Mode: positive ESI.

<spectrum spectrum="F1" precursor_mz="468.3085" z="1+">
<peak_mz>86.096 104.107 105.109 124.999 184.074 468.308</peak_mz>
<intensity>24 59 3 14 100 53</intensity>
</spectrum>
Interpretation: LPC 14:0, C22H46NO7P, [M+H]+; lysophosphatidylcholine by its class-specific fragments. Retention 11.5 min.
Fragment ions: 86.096 C5H12N+ | 104.107 C5H14NO+ | 124.999 C2H6O4P+ | 184.074 C5H15NO4P+ | 468.308 C22H47NO7P+ (precursor)

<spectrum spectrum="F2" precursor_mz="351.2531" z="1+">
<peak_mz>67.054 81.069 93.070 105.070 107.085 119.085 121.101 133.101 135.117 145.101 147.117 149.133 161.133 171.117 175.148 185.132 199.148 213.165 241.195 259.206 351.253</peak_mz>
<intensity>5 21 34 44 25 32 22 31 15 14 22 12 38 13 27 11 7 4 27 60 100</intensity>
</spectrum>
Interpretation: Composition C21H35O4+; not identified further. (p = 1.00). Retention 11.7 min.
Fragment ions: 67.054 C5H7+ | 81.069 C6H9+ | 93.070 C7H9+ | 105.070 C8H9+ | 107.085 C8H11+ | 119.085 C9H11+ | 121.101 C9H13+ | 133.101 C10H13+ | 135.117 C10H15+ | 145.101 C11H13+ | 147.117 C11H15+ | 149.133 C11H17+ | 161.133 C12H17+ | 171.117 C13H15+ | 175.148 C13H19+ | 185.132 C14H17+ | 241.195 C18H25+ | 259.206 C18H27O+ | 351.253 C21H35O4+ (precursor)

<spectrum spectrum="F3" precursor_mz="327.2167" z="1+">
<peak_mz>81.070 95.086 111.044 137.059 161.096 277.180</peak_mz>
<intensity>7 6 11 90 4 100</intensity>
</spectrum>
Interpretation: Ion formula probably C18H31O5+. (p = 0.52). Retention 11.7 min.
Fragment ions: 81.070 C6H9+ | 95.086 C7H11+ | 111.044 C6H7O2+ | 137.059 C8H9O2+ | 277.180 C17H25O3+

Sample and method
Organism: Montastraea cavernosa
Mass spectrometer: impact II
Preparation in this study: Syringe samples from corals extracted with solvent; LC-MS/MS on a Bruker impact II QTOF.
This injection: material: coral syringe sample; health: apparently healthy
Study: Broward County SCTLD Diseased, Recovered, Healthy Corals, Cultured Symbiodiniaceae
Tags: Stony Coral Tissue Loss Disease, Montastraea cavernosa, Cultured Symbiodiniaceae, Field Corals, Corals, Broward County
Repository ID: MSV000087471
